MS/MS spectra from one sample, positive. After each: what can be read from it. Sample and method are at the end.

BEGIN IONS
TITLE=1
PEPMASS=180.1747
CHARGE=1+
55.054 12 C4H7+
67.054 7 C5H7+
69.070 5 C5H9+
70.065 3 C4H8N+
79.054 9 C6H7+
81.070 14 C6H9+ (C6H13N lost)
82.065 5 C5H8N+ (C7H14 lost)
83.085 3 C6H11+ (C6H11N lost)
84.081 7 C5H10N+ (C7H12 lost)
93.070 10 C7H9+ (C5H13N lost)
95.085 11 C7H11+ (C5H11N lost)
96.081 9 C6H10N+ (C6H12 lost)
97.101 3 C7H13+ (C5H9N lost)
98.096 4 C6H12N+ (C6H10 lost)
107.085 10 C8H11+ (C4H11N lost)
109.101 3 C8H13+ (C4H9N lost)
110.096 6 C7H12N+ (C5H10 lost)
121.101 7 C9H13+ (C3H9N lost)
124.112 5 C8H14N+ (C4H8 lost)
138.128 3 C9H16N+ (C3H6 lost)
163.148 5 C12H19+ (NH3 lost)
180.174 100 C12H22N+ precursor
END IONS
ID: Ion formula C12H22N+; adduct and structure open. May be an in-source fragment. (p = 1.00). RT 8.6 min.

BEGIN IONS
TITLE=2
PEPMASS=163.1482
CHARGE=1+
55.018 15
67.054 17 C5H7+ (C7H12 lost)
79.054 65 C6H7+ (C6H12 lost)
81.070 26 C6H9+ (C6H10 lost)
91.054 63 C7H7+ (C5H12 lost)
93.070 70 C7H9+ (C5H10 lost)
95.049 26
95.085 24 C7H11+ (C5H8 lost)
105.033 47
105.070 48 C8H9+ (C4H10 lost)
107.049 25
107.085 100 C8H11+ (C4H8 lost)
115.054 16
117.070 37
119.085 22 C9H11+ (C3H8 lost)
121.065 30
121.101 55 C9H13+ (C3H6 lost)
135.044 16
135.080 63
135.117 24 C10H15+ (C2H4 lost)
145.101 32
163.148 51 C12H19+ precursor
END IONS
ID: Ion formula C12H19+; adduct and structure open. (p = 1.00). RT 8.6 min.

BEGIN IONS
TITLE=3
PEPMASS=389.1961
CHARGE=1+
223.112 11 C16H15O+
237.127 12 C17H17O+
241.122 15 C16H17O2+
251.107 11
251.143 11 C18H19O+
255.138 16 C17H19O2+
269.117 15 C17H17O3+
269.154 16 C18H21O2+
279.138 12 C19H19O2+
283.133 16 C18H19O3+
297.112 13
297.148 20 C19H21O3+ (C3H8O3 lost)
311.128 13 C19H19O4+ (C3H10O2 lost)
311.164 22 C20H23O3+ (C2H6O3 lost)
329.138 19 C19H21O5+ (C3H8O lost)
329.175 23 C20H25O4+ (C2H4O2 lost)
339.159 15 C21H23O4+ (CH6O2 lost)
343.154 12 C20H23O5+ (C2H6O lost)
357.133 15
357.170 30 C21H25O5+ (CH4O lost)
371.185 21 C22H27O5+ (H2O lost)
389.195 100 C22H29O6+ precursor
END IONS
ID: Ion formula C22H29O6+; adduct and structure open. (p = 1.00). RT 8.6 min.

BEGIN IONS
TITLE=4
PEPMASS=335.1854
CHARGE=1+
145.101 27 C11H13+
173.096 32 C12H13O+
187.112 36 C13H15O+
197.096 26
201.091 36 C13H13O2+
201.127 27 C14H17O+
215.107 45 C14H15O2+
229.122 30 C15H17O2+
243.102 41
243.138 35 C16H19O2+ (C3H8O3 lost)
247.133 26 C15H19O3+ (C4H8O2 lost)
257.117 35 C16H17O3+ (C3H10O2 lost)
257.154 38 C17H21O2+ (C2H6O3 lost)
261.112 29 C15H17O4+ (C4H10O lost)
261.148 25 C16H21O3+ (C3H6O2 lost)
275.128 51 C16H19O4+ (C3H8O lost)
275.164 45 C17H23O3+ (C2H4O2 lost)
285.149 31 C18H21O3+ (CH6O2 lost)
303.122 36
303.159 47 C18H23O4+ (CH4O lost)
317.175 34 C19H25O4+ (H2O lost)
335.185 100 C19H27O5+ precursor
END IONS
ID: Ion formula C19H27O5+; adduct and structure open. (p = 1.00). RT 8.6 min.

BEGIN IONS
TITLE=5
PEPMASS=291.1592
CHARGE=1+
119.085 28 C9H11+
133.101 21 C10H13+
143.085 28 C11H11+
157.101 39 C12H13+
159.117 23 C12H15+
161.096 25 C11H13O+
171.080 27 C12H11O+
171.117 39 C13H15+
185.096 25 C13H13O+
185.132 24 C14H17+
189.091 23 C12H13O2+
199.112 25 C14H15O+ (C3H8O3 lost)
203.107 26 C13H15O2+ (C4H8O2 lost)
213.127 25 C15H17O+ (C2H6O3 lost)
217.086 26 C13H13O3+ (C4H10O lost)
217.122 40 C14H17O2+ (C3H6O2 lost)
231.101 51 C14H15O3+ (C3H8O lost)
231.138 55 C15H19O2+ (C2H4O2 lost)
259.133 32 C16H19O3+ (CH4O lost)
273.148 25 C17H21O3+ (H2O lost)
273.185 34
291.159 100 C17H23O4+ precursor
END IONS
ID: Ion formula C17H23O4+; adduct and structure open. (p = 1.00). RT 8.7 min.

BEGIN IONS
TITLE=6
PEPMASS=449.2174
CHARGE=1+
107.085 16 C8H11+
109.065 16 C7H9O+
123.080 15 C8H11O+
149.096 15 C10H13O+
161.096 14 C11H13O+
293.153 16
297.148 19 C19H21O3+
311.128 15
311.164 16 C20H23O3+
325.143 17
325.180 15 C21H25O3+
339.159 18 C21H23O4+
353.174 14 C22H25O4+ (C2H8O4 lost)
357.170 19 C21H25O5+ (C3H8O3 lost)
371.185 21 C22H27O5+ (C2H6O3 lost)
389.160 15 C21H25O7+ (C3H8O lost)
389.196 18 C22H29O6+ (C2H4O2 lost)
399.180 23 C23H27O6+ (CH6O2 lost)
417.154 17
417.191 31 C23H29O7+ (CH4O lost)
431.207 24 C24H31O7+ (H2O lost)
449.217 100 C24H33O8+ precursor
END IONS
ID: Ion formula C24H33O8+; adduct and structure open. (p = 0.98). RT 8.7 min.

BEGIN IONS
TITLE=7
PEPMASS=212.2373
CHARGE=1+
55.054 6 C4H7+
57.033 4
57.070 10 C4H9+
58.065 71 C3H8N+
69.070 6 C5H9+
79.054 5
81.070 6 C6H9+
83.085 7 C6H11+
86.060 11
134.104 4
141.070 4
142.078 4
152.070 4
152.115 5
153.054 9
156.089 6
170.104 8
184.083 4
184.120 7
185.096 5
197.095 5
212.237 100 C14H30N+ precursor
END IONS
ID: Ion formula C14H30N+; adduct and structure open. (p = 0.99). RT 8.7 min.

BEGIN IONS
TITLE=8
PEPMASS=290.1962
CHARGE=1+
67.054 6
81.070 4
83.049 7 C5H7O+
93.070 4 C7H9+
109.101 11 C8H13+
111.044 44 C6H7O2+
111.080 9 C7H11O+
115.039 5
121.101 7 C9H13+
131.086 3
135.117 12 C10H15+
145.101 8 C11H13+
147.117 4 C11H15+
149.096 4 C10H13O+
153.128 31 C10H17O+
163.112 39 C11H15O+
173.096 8 C12H13O+
181.122 56 C11H17O2+
191.107 56 C12H15O2+ (C2H13NO3 lost)
209.117 36 C12H17O3+ (C2H11NO2 lost)
227.128 100 C12H19O4+ (C2H9NO lost)
241.143 32
END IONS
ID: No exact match. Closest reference: 4-Oxododecanedioic acid, O=C(O)CCCCCCCC(=O)CCC(=O)O ([M+NH4]+ 262.1649), shifted by +28.0313 (+C2H4). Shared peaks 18, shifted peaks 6. So [M+NH4]+ of C14H24O5. Probably C2H4 more (chain two carbons longer, or two methyls); the site is not known. The scaffold is a hypothesis. RT 8.7 min.

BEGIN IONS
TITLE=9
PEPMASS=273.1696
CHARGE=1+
67.054 20 C5H7+
81.070 14 C6H9+
83.049 23 C5H7O+
93.070 16 C7H9+
107.085 13 C8H11+
109.101 20 C8H13+
111.044 100 C6H7O2+
111.080 27 C7H11O+
119.085 16 C9H11+
121.101 17 C9H13+
135.117 28 C10H15+
145.101 21 C11H13+
149.096 12 C10H13O+
153.127 63 C10H17O+
163.112 77 C11H15O+
173.096 17 C12H13O+
181.122 97 C11H17O2+ (C3H8O3 lost)
191.107 86 C12H15O2+ (C2H10O3 lost)
209.117 38 C12H17O3+ (C2H8O2 lost)
213.091 14
213.127 14
227.128 83 C12H19O4+ (C2H6O lost)
END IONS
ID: Likely formula C14H24O5 ([M+H]+, ion C14H25O5+). (p = 0.99). RT 8.7 min.

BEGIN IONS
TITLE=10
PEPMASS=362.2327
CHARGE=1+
91.054 23 C7H7+
95.085 24 C7H11+
105.070 20 C8H9+
107.085 18 C8H11+
121.101 19 C9H13+
135.080 29 C9H11O+
153.091 56 C9H13O2+
165.091 20 C10H13O2+
174.091 40 C11H12NO+
181.086 42 C10H13O3+
192.102 100 C11H14NO2+
210.112 82 C11H16NO3+
213.112 26 C11H17O4+
229.122 20 C15H17O2+
285.148 20 C18H21O3+ (C3H11NO lost)
299.165 22
302.146 22
302.177 29
330.173 27
344.223 18 C21H30NO3+ (H2O lost)
345.170 27
362.233 61 C21H32NO4+ precursor
END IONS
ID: Ion formula C21H32NO4+; adduct and structure open. (p = 0.98). RT 8.8 min.

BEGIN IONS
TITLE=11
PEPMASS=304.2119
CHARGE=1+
67.054 7 C5H7+
81.070 25 C6H9+
91.054 11 C7H7+
93.070 7 C7H9+
95.085 13 C7H11+
99.080 7 C6H11O+
111.080 5 C7H11O+
125.060 20 C7H9O2+
129.091 4 C7H13O2+
133.101 8 C10H13+
135.117 20 C10H15+
149.132 12 C11H17+
159.117 40 C12H15+
161.132 5 C12H17+
177.127 100 C12H17O+
179.143 8 C12H19O+
205.122 14 C13H17O2+ (C2H13NO3 lost)
209.153 96 C13H21O2+ (C2H9NO3 lost)
212.237 4
223.133 10 C13H19O3+ (C2H11NO2 lost)
237.148 7 C14H21O3+ (CH9NO2 lost)
255.159 16 C14H23O4+ (CH7NO lost)
END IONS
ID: Ion formula C15H30NO5+; adduct and structure open. (p = 1.00). RT 8.8 min.

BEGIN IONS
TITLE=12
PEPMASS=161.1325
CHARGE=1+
55.054 10 C4H7+
67.054 12 C5H7+ (C7H10 lost)
69.070 7 C5H9+ (C7H8 lost)
79.054 14 C6H7+ (C6H10 lost)
81.070 17 C6H9+ (C6H8 lost)
91.054 48 C7H7+ (C5H10 lost)
93.070 15 C7H9+ (C5H8 lost)
95.049 3
95.085 7 C7H11+ (C5H6 lost)
103.054 4
105.070 78 C8H9+ (C4H8 lost)
107.085 6 C8H11+ (C4H6 lost)
115.054 4
117.070 11 C9H9+ (C3H8 lost)
119.085 97 C9H11+ (C3H6 lost)
128.062 5
131.085 7 C10H11+ (C2H6 lost)
133.065 6
133.101 53 C10H13+ (C2H4 lost)
143.085 5
146.073 5
161.132 100 C12H17+ precursor
END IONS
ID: Ion formula C12H17+; adduct and structure open. (p = 0.99). RT 8.8 min.

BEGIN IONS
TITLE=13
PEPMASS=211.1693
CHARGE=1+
55.054 21 C4H7+
57.033 100 C3H5O+
67.054 30 C5H7+
69.070 16 C5H9+
71.049 15 C4H7O+
79.054 20 C6H7+
81.070 59 C6H9+
83.085 14 C6H11+
85.065 29 C5H9O+
93.070 46 C7H9+
95.085 47 C7H11+
105.070 21 C8H9+
107.085 21 C8H11+
109.101 16 C8H13+
119.085 24
121.101 39 C9H13+ (C4H10O2 lost)
133.101 22 C10H13+ (C3H10O2 lost)
135.117 31 C10H15+ (C3H8O2 lost)
155.085 12
169.101 16
175.148 14 C13H19+ (2 H2O lost)
183.117 12
END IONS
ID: Ion formula C13H23O2+; adduct and structure open. (p = 1.00). RT 8.9 min.

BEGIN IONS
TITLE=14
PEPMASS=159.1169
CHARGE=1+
55.934 1
67.054 4 C5H7+ (C7H8 lost)
79.054 5 C6H7+ (C6H8 lost)
81.070 3 C6H9+ (C6H6 lost)
91.054 26 C7H7+ (C5H8 lost)
93.070 2
103.054 6 C8H7+ (C4H8 lost)
105.070 15 C8H9+ (C4H6 lost)
115.054 7 C9H7+ (C3H8 lost)
116.062 10 C9H8+•
117.070 30 C9H9+ (C3H6 lost)
119.085 7 C9H11+ (C3H4 lost)
128.062 2
129.070 16 C10H9+ (C2H6 lost)
130.078 5
131.049 4
131.085 57 C10H11+ (C2H4 lost)
141.070 4
144.057 7
144.093 18 C11H12+•
157.101 3
159.117 100 C12H15+ precursor
END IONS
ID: Ion formula C12H15+; adduct and structure open. (p = 1.00). RT 8.9 min.

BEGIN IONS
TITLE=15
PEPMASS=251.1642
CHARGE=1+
67.054 54 C5H7+
79.054 25 C6H7+
81.070 69 C6H9+
93.070 39 C7H9+
95.085 88 C7H11+
107.085 41 C8H11+
109.101 49 C8H13+
111.044 27 C6H7O2+
119.085 30 C9H11+
121.101 39 C9H13+
123.080 25 C8H11O+
125.060 35 C7H9O2+
131.085 33 C10H11+
135.117 30 C10H15+
145.101 35 C11H13+
149.096 39 C10H13O+
151.075 80 C9H11O2+
159.117 27 C12H15+ (C3H8O3 lost)
163.112 25 C11H15O+ (C4H8O2 lost)
177.091 39 C11H13O2+ (C4H10O lost)
191.107 37 C12H15O2+ (C3H8O lost)
251.164 100 C15H23O3+ precursor
END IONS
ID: Level 3: related to the [M+H-H2O]+ ion of 2-Methyl-6-methylidene-9-propan-2-yl-11-oxatricyclo[6.2.1.01,5]undecan-8-ol, C=C1CC2(O)OC3(CC2C(C)C)C(C)CCC13, with +O2 (+31.9898 Da). (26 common, 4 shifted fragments) Ion formula C15H23O3+. The formula is firmer than the structure. RT 8.9 min.

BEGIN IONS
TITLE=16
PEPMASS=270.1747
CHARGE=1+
158.049 100
214.112 48 C8H16N5S+ (C4H8 lost)
270.175 80 C12H24N5S+ precursor
END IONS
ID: Likely formula C12H23N5S ([M+H]+, ion C12H24N5S+). Class: Triazines. (p = 1.00). RT 8.9 min.
Structure candidates for C12H23N5S [M+H]+, most likely first: CSc1nc(NC(C)(C)C)nc(NC(C)(C)C)n1: 0.48; something else: 0.52

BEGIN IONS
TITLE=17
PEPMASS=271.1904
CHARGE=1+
57.033 17 C3H5O+
81.070 15 C6H9+
93.070 14 C7H9+
95.049 29 C6H7O+
95.085 15 C7H11+
97.064 10 C6H9O+
105.070 13 C8H9+
107.085 10 C8H11+
119.085 16 C9H11+
121.101 14 C9H13+
133.101 12 C10H13+
169.101 13 C13H13+
175.148 12 C13H19+ (C2H8O4 lost)
183.117 16 C14H15+ (CH12O4 lost)
185.132 11 C14H17+ (CH10O4 lost)
197.096 13
197.132 13
211.112 23
211.148 13
211.169 27 C13H23O2+ (C2H4O2 lost)
221.153 71 C14H21O2+ (CH6O2 lost)
239.164 100 C14H23O3+ (CH4O lost)
END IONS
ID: Likely formula C15H26O4 ([M+H]+, ion C15H27O4+). (p = 0.94). RT 9.0 min.

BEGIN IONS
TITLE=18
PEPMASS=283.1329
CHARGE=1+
81.070 4 C6H9+
93.070 4 C7H9+
95.085 5 C7H11+
107.085 5 C8H11+
145.101 4 C11H13+
149.096 4 C10H13O+
163.111 4 C11H15O+
173.096 4 C12H13O+
181.101 5 C14H13+
195.116 7 C15H15+ (C3H4O3 lost)
209.096 6 C15H13O+ (C3H6O2 lost)
209.132 6 C16H17+ (C2H2O3 lost)
223.111 13 C16H15O+ (C2H4O2 lost)
223.133 3
223.148 9
237.127 6 C17H17O+ (CH2O2 lost)
237.163 4
241.122 6 C16H17O2+ (C2H2O lost)
255.138 5 C17H19O2+ (CO lost)
265.122 72 C18H17O2+ (H2O lost)
265.158 4
283.133 100 C18H19O3+ precursor
END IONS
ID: Ion formula C18H19O3+; adduct and structure open. (p = 1.00). RT 9.0 min.

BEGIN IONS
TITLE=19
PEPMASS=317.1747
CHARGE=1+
119.085 17 C9H11+
169.101 16 C13H13+
173.096 16 C12H13O+
183.116 22 C14H15+
197.095 19 C14H13O+
197.132 22 C15H17+
211.111 22 C15H15O+
215.106 22 C14H15O2+
215.142 16 C15H19O+
225.127 19 C16H17O+ (C3H8O3 lost)
229.122 25 C15H17O2+ (C4H8O2 lost)
239.142 23 C17H19O+ (C2H6O3 lost)
243.101 17 C15H15O3+ (C4H10O lost)
243.137 28 C16H19O2+ (C3H6O2 lost)
257.116 35 C16H17O3+ (C3H8O lost)
257.153 44 C17H21O2+ (C2H4O2 lost)
271.132 16 C17H19O3+ (C2H6O lost)
271.169 27 C18H23O2+ (CH2O2 lost)
285.111 19
285.148 22 C18H21O3+ (CH4O lost)
299.163 27 C19H23O3+ (H2O lost)
317.174 100 C19H25O4+ precursor
END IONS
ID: Ion formula C19H25O4+; adduct and structure open. (p = 1.00). RT 9.1 min.

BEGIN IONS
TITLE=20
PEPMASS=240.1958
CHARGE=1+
55.054 33 C4H7+
57.070 26 C4H9+
67.054 25 C5H7+
69.070 46 C5H9+
81.070 47 C6H9+
83.085 32 C6H11+
93.070 21 C7H9+
95.085 65 C7H11+
97.101 33 C7H13+
107.085 25 C8H11+
109.101 21 C8H13+
121.101 32 C9H13+
123.080 18 C8H11O+
124.084 22
124.112 15 C8H14N+
135.117 18 C10H15+
138.128 22 C9H16N+
166.131 18
177.164 31 C13H21+ (CH5NO2 lost)
194.190 66 C13H24N+ (CH2O2 lost)
208.141 19
240.196 100 C14H26NO2+ precursor
END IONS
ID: Ion formula C14H26NO2+; adduct and structure open. (p = 0.99). RT 9.1 min.

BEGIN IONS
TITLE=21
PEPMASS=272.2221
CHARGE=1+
57.070 6 C4H9+
67.054 8 C5H7+
69.070 14 C5H9+
71.085 5 C5H11+
81.070 13 C6H9+
83.085 11 C6H11+
93.070 7 C7H9+
95.085 26 C7H11+
97.064 6 C6H9O+
97.101 13 C7H13+
107.085 10 C8H11+
109.101 9 C8H13+
121.101 19 C9H13+
135.117 9 C10H15+
138.128 5 C9H16N+
177.164 22 C13H21+ (C2H9NO3 lost)
187.148 7 C14H19+ (CH11NO3 lost)
194.190 24 C13H24N+ (C2H6O3 lost)
195.174 12 C13H23O+ (C2H7NO2 lost)
212.201 7 C13H26NO+ (C2H4O2 lost)
222.185 6 C14H24NO+ (CH6O2 lost)
240.196 100 C14H26NO2+ (CH4O lost)
END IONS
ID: Ion formula C15H30NO3+; adduct and structure open. (p = 1.00). RT 9.1 min.

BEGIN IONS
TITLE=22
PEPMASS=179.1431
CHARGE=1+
55.054 13 C4H7+
67.054 28 C5H7+
79.054 24 C6H7+
81.070 46 C6H9+ (C6H10O lost)
91.054 32 C7H7+ (C5H12O lost)
93.070 41 C7H9+ (C5H10O lost)
95.049 20 C6H7O+ (C6H12 lost)
95.085 49 C7H11+ (C5H8O lost)
97.065 16 C6H9O+ (C6H10 lost)
105.070 38 C8H9+ (C4H10O lost)
107.085 20 C8H11+ (C4H8O lost)
109.065 19 C7H9O+ (C5H10 lost)
109.101 11 C8H13+ (C4H6O lost)
119.085 58 C9H11+ (C3H8O lost)
121.101 18 C9H13+ (C3H6O lost)
123.080 21 C8H11O+ (C4H8 lost)
133.101 37 C10H13+ (C2H6O lost)
135.117 28 C10H15+ (C2H4O lost)
137.060 16
137.096 13 C9H13O+ (C3H6 lost)
161.132 60 C12H17+ (H2O lost)
179.143 100 C12H19O+ precursor
END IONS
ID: Ion formula C12H19O+; adduct and structure open. (p = 1.00). RT 9.1 min.

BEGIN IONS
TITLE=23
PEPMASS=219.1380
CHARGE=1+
67.054 5 C5H7+
91.054 7 C7H7+
93.070 7 C7H9+
105.070 11 C8H9+
107.085 8 C8H11+
117.070 9 C9H9+
119.085 16 C9H11+
121.101 7 C9H13+ (C5H6O2 lost)
131.085 40 C10H11+ (C4H8O2 lost)
133.101 7 C10H13+ (C4H6O2 lost)
135.080 5 C9H11O+ (C5H8O lost)
144.093 6
145.101 50 C11H13+ (C3H6O2 lost)
147.117 6 C11H15+ (C3H4O2 lost)
158.109 10 C12H14+•
159.080 8
159.117 11 C12H15+ (C2H4O2 lost)
173.132 100 C13H17+ (CH2O2 lost)
177.091 5 C11H13O2+ (C3H6 lost)
191.143 18
201.127 5 C14H17O+ (H2O lost)
219.138 73 C14H19O2+ precursor
END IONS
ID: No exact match. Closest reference: Atractylenolide I, C=C1CCCC2(C)C=C3OC(=O)C(C)=C3CC12 ([M+H]+ 231.1380), shifted by -12.0000 (-C). 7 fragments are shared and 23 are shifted. That gives C14H18O2 ([M+H]+). The formula is firmer than the structure. RT 9.2 min.

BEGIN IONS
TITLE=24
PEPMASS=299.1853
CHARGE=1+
57.070 23 C4H9+
121.065 2
137.060 2
165.091 9 C10H13O2+
165.127 4 C11H17O+
189.127 2
193.086 2
207.138 34 C13H19O2+ (C3H8O3 lost)
211.096 3
211.111 2
225.127 3
239.107 3
239.143 3
249.148 100 C15H21O3+ (CH6O2 lost)
281.175 33 C16H25O4+ (H2O lost)
END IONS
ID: Ion formula C16H27O5+; adduct and structure open. (p = 1.00). RT 9.2 min.

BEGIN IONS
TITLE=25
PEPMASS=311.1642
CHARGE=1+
67.054 7 C5H7+
69.070 12 C5H9+
81.069 10 C6H9+
83.085 9 C6H11+
93.070 7 C7H9+
95.085 15 C7H11+
107.085 9 C8H11+
109.101 9 C8H13+
121.101 9 C9H13+
135.080 6 C9H11O+
195.117 7 C15H15+
209.096 7 C15H13O+
209.132 9 C16H17+
223.112 8 C16H15O+ (C4H8O2 lost)
223.148 7 C17H19+ (C3H4O3 lost)
237.127 100 C17H17O+ (C3H6O2 lost)
251.107 9 C17H15O2+ (C3H8O lost)
251.143 18 C18H19O+ (C2H4O2 lost)
265.159 7 C19H21O+ (CH2O2 lost)
279.138 28 C19H19O2+ (CH4O lost)
293.154 9 C20H21O2+ (H2O lost)
311.164 71 C20H23O3+ precursor
END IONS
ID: Ion formula C20H23O3+; adduct and structure open. (p = 1.00). RT 9.2 min.

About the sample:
Mass spectrometer: Orbitrap Fusion Lumos
Method: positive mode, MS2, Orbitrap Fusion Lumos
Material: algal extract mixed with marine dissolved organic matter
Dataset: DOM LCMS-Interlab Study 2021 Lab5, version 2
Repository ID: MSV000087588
